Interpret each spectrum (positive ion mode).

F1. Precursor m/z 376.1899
{70.0654, 332} = C4H8N+
{86.0973, 65} = C5H12N+
{125.0715, 262} = C6H9N2O+
{153.1025, 221} = C8H13N2O+
{181.0969, 144} = C9H13N2O2+
{229.1544, 231} = C11H21N2O3+
{239.1388, 199} = C12H19N2O3+
{245.0955, 147} = C10H17N2O3S+
{261.1220, 60} = C14H17N2O3+
{267.1344, 117} = C13H19N2O4+
{312.1927, 276}
{358.1790, 180} = C16H28N3O4S+ loss of H2O
{359.1761, 69}
{376.1894, 999} = precursor
What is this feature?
Likely formula C16H29N3O5S ([M+H]+, ion C16H30N3O5S+). Confidence 0.99. RT = 1.1 min

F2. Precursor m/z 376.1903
{70.0657, 444} = C4H8N+
{86.0967, 111} = C5H12N+
{125.0716, 340} = C6H9N2O+
{153.1024, 261} = C8H13N2O+
{181.0974, 162} = C9H13N2O2+
{181.1341, 92} = C10H17N2O+
{229.1550, 188} = C11H21N2O3+
{239.1393, 191} = C12H19N2O3+
{245.0951, 101} = C10H17N2O3S+
{261.1228, 103} = C14H17N2O3+
{267.1340, 136} = C13H19N2O4+
{312.1925, 332}
{358.1804, 180} = C16H28N3O4S+ loss of H2O
{376.1892, 999} = precursor
Best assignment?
Likely formula C16H29N3O5S ([M+H]+, ion C16H30N3O5S+). Confidence 0.99. RT = 1.1 min

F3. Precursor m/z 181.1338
{97.0403, 55} = C4H5N2O+ loss of C6H12
{123.0914, 65} = C7H11N2+ loss of C3H6O
{139.0867, 49} = C7H11N2O+ loss of C3H6
{149.1075, 655} = C9H13N2+ loss of CH4O
{150.1112, 61}
{155.1538, 36}
{163.1224, 54} = C10H15N2+ loss of H2O
{164.1298, 54}
{181.1339, 999} = precursor
Identity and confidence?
Ion formula C10H17N2O+; adduct and structure open. Confidence 0.99. RT = 1.1 min

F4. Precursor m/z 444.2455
{70.0653, 252} = C4H8N+
{86.0970, 100} = C5H12N+
{130.0504, 106} = C5H8NO3+
{147.0765, 234} = C5H11N2O3+
{173.1291, 106} = C8H17N2O2+
{244.1297, 999} = C10H18N3O4+
{245.1325, 118}
{444.2450, 54} = precursor
Which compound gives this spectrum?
Likely formula C19H33N5O7 ([M+H]+, ion C19H34N5O7+). Confidence 0.97. RT = 1.3 min.
Chance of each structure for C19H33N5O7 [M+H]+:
- CCC(C)C(NC(=O)C(N)CO)C(=O)N1CCCC1C(=O)NC(CCC(N)=O)C(=O)O (in silico): 0.13
- CC(C)CC(NC(=O)C(N)CO)C(=O)N1CCCC1C(=O)NC(CCC(N)=O)C(=O)O (in silico): 0.06
- other: 0.81

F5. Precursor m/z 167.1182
{69.0452, 19}
{80.0497, 18}
{95.0617, 19}
{97.0398, 30} = C4H5N2O+ loss of C5H10
{107.0615, 29} = C6H7N2+ loss of C3H8O
{111.0923, 39} = C6H11N2+ loss of C3H4O
{125.0716, 53} = C6H9N2O+ loss of C3H6
{135.0919, 719} = C8H11N2+ loss of CH4O
{136.0959, 64}
{139.0860, 23}
{149.1075, 52} = C9H13N2+ loss of H2O
{150.1154, 37}
{165.1395, 68}
{167.1180, 999} = precursor
Best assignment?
Likely formula C9H14N2O ([M+H]+, ion C9H15N2O+). Confidence 0.87. RT = 1.4 min

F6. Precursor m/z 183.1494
{81.0449, 65} = C4H5N2+
{95.0607, 55} = C5H7N2+ loss of C5H12O
{109.0763, 178} = C6H9N2+ loss of C4H10O
{111.0924, 53} = C6H11N2+ loss of C4H8O
{113.1078, 70} = C6H13N2+ loss of C4H6O
{115.0868, 127} = C5H11N2O+ loss of C5H8
{123.0919, 399} = C7H11N2+ loss of C3H8O
{124.0992, 214}
{141.1020, 93} = C7H13N2O+ loss of C3H6
{149.1075, 447} = C9H13N2+ loss of CH6O
{150.1116, 69}
{165.1390, 58} = C10H17N2+ loss of H2O
{181.1333, 446}
{183.1491, 999} = precursor
Which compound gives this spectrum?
Ion formula C10H19N2O+; adduct and structure open. Confidence 0.95. RT = 1.4 min

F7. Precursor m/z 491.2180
{70.0658, 319} = C4H8N+
{101.0232, 71} = C4H5O3+
{136.0401, 46} = C7H6NO2+
{164.0339, 42} = C8H6NO3+
{171.0771, 127} = C7H11N2O3+
{181.0609, 46} = C8H9N2O3+
{182.0449, 339} = C8H8NO4+
{183.1494, 45} = C10H19N2O+
{229.1548, 999} = C11H21N2O3+
{230.1577, 113}
{263.0707, 129}
{263.1392, 121} = C14H19N2O3+
{489.2526, 68}
{491.2165, 182} = precursor
Which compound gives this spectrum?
Likely formula C20H34N4O8S ([M+H]+, ion C20H35N4O8S+). Class: Polypeptides. Confidence 0.98. RT = 1.4 min

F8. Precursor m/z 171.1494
{95.0607, 66}
{96.0680, 126}
{111.0920, 580} = C6H11N2+ loss of C3H8O
{137.1073, 55} = C8H13N2+ loss of CH6O
{169.1343, 115}
{171.1493, 999} = precursor
Which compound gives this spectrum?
Likely formula C9H18N2O ([M+H]+, ion C9H19N2O+). Confidence 0.91. RT = 1.4 min

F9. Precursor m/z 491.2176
{70.0655, 330} = C4H8N+
{101.0231, 81} = C4H5O3+
{120.0810, 37}
{136.0401, 41} = C7H6NO2+
{164.0350, 41} = C8H6NO3+
{171.0768, 159} = C7H11N2O3+
{182.0449, 379} = C8H8NO4+
{183.1495, 50} = C10H19N2O+
{229.1544, 999} = C11H21N2O3+
{230.1579, 104}
{263.0703, 201}
{263.1393, 115} = C14H19N2O3+
{489.2521, 68}
{491.2167, 194} = precursor
Which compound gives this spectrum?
Likely formula C20H34N4O8S ([M+H]+, ion C20H35N4O8S+). Class: Polypeptides. Confidence 0.98. RT = 1.5 min

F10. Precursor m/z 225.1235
{137.0705, 47} = C7H9N2O+ loss of C4H8O2
{193.0976, 633} = C10H13N2O2+ loss of CH4O
{194.1018, 56}
{207.1138, 45} = C11H15N2O2+ loss of H2O
{225.1232, 999} = precursor
Annotation?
Likely formula C11H16N2O3 ([M+H]+, ion C11H17N2O3+). Confidence 0.94. RT = 1.6 min

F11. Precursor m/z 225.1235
{94.0658, 40} = C6H8N+
{137.0709, 52} = C7H9N2O+ loss of C4H8O2
{147.0914, 33} = C9H11N2+ loss of C2H6O3
{163.1227, 33} = C10H15N2+ loss of CH2O3
{193.0974, 523} = C10H13N2O2+ loss of CH4O
{194.1002, 77}
{208.1213, 34}
{225.1233, 999} = precursor
Which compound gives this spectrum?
Likely formula C11H16N2O3 ([M+H]+, ion C11H17N2O3+). Confidence 0.94. RT = 1.6 min

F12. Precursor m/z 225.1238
{137.0702, 51} = C7H9N2O+ loss of C4H8O2
{147.0913, 39} = C9H11N2+ loss of C2H6O3
{179.1182, 34} = C10H15N2O+ loss of CH2O2
{193.0976, 547} = C10H13N2O2+ loss of CH4O
{194.1000, 76}
{207.1121, 24} = C11H15N2O2+ loss of H2O
{208.1208, 25}
{225.1237, 999} = precursor
Annotation?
Likely formula C11H16N2O3 ([M+H]+, ion C11H17N2O3+). Confidence 0.94. RT = 1.6 min

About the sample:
Source: Burkholderia cenocepacia
Mass spectrometer: impact II
Sample metadata: medium: M9 minimal medium; method: positive mode, impact II; strain: K56-2; genotype: wild type; extract: C18 SPE
Title: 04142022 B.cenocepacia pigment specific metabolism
